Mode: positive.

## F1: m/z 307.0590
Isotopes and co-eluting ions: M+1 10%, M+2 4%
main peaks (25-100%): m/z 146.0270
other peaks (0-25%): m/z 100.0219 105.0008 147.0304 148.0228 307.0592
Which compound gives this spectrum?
Likely formula C10H14N2O7S ([M+H]+, ion C10H15N2O7S+). Class: Carboxylic acids and derivatives. Estimated probability 0.96. tR 12.2 min. Energy setting: 30.
Peak assignments: 100.0219 C4H6NS+ | 146.0270 C5H8NO2S+ | 307.0592 C10H15N2O7S+ precursor
Structure candidates for C10H14N2O7S [M+H]+, most likely first: O=C(O)CC(NC(=O)C1CSCC(C(=O)O)N1)C(=O)O (in silico), p=0.09 | CC1(C(=O)NC(CC(=O)O)C(=O)O)NC(C(=O)O)CS1 (in silico), p=0.08 | none of these, p=0.83

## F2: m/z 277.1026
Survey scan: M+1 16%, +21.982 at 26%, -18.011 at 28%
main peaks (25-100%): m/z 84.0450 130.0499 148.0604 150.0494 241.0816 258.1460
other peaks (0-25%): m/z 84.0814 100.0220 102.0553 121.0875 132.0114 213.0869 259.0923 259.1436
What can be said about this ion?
Likely formula C10H16N2O7 ([M+H]+, ion C10H17N2O7+). Class: Carboxylic acids and derivatives. Estimated probability 0.99. tR 12.2 min. Energy setting: 30.
Peak assignments: 84.0450 C4H6NO+ | 84.0814 C5H10N+ | 102.0553 C4H8NO2+ | 130.0499 C5H8NO3+ | 148.0604 C5H10NO4+ | 213.0869 C9H13N2O4+ (loss of CH2O2 + H2O) | 241.0816 C10H13N2O5+ (loss of 2 H2O) | 259.0923 C10H15N2O6+ (loss of H2O)
Structure candidates for C10H16N2O7 [M+H]+, most likely first: Glu-glu, NC(CCC(=O)O)C(=O)NC(CCC(=O)O)C(=O)O, p=0.14 | none of these, p=0.86

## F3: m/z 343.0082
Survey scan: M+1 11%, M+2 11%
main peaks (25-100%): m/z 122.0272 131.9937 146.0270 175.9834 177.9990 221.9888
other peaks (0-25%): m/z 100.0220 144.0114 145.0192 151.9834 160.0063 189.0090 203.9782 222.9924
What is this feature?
Likely formula C9H14N2O6S3 ([M+H]+, ion C9H15N2O6S3+). Class: Carboxylic acids and derivatives. Estimated probability 0.94. tR 12.2 min. Energy setting: 30.
Peak assignments: 100.0220 C4H6NS+ | 122.0272 C3H8NO2S+ | 144.0114 C5H6NO2S+ | 146.0270 C5H8NO2S+ | 151.9834 C3H6NO2S2+ | 160.0063 C5H6NO3S+ | 175.9834 C5H6NO2S2+ | 177.9990 C5H8NO2S2+ | 203.9782 C6H6NO3S2+ | 221.9888 C6H8NO4S2+
Structure candidates for C9H14N2O6S3 [M+H]+, most likely first: NC(CSSCC1(C(=O)O)NC(C(=O)O)CS1)C(=O)O, p=0.43 | none of these, p=0.57

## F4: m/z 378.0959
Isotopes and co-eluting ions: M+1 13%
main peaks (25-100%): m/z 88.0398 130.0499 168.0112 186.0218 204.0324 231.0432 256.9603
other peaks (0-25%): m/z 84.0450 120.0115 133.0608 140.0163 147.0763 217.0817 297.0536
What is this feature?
Likely formula C13H19N3O8S ([M+H]+, ion C13H20N3O8S+). Class: Carboxylic acids and derivatives. Estimated probability 0.91. tR 12.1 min. Energy setting: 30.
Peak assignments: 84.0450 C4H6NO+ | 88.0398 C3H6NO2+ | 120.0115 C3H6NO2S+ | 130.0499 C5H8NO3+ | 133.0608 C4H9N2O3+ | 140.0163 C6H6NOS+ | 147.0763 C5H11N2O3+ | 168.0112 C7H6NO2S+ | 186.0218 C7H8NO3S+ | 204.0324 C7H10NO4S+ | 217.0817 C8H13N2O5+ | 231.0432 C8H11N2O4S+ | 297.0536 C12H13N2O5S+ (loss of CH7NO3)

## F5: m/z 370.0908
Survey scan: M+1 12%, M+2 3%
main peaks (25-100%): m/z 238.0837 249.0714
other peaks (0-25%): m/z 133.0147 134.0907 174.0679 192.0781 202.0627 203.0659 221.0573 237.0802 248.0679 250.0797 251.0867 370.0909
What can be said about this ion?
No confident match or formula. tR 12.1 min. Energy setting: 30.

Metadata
Source: Mus musculus gut microbiota
MS platform: Thermo Q Exactive Orbitrap
Time: 24 h
Dose: 4 g/L
Method: HILIC positive mode
Material: culture medium of fecal microbiota
Treatment: 13C-inulin
Sample: chromatography: HILIC; SeQuant ZIC-HILIC (150 x 2.1mm, 5um)
Project: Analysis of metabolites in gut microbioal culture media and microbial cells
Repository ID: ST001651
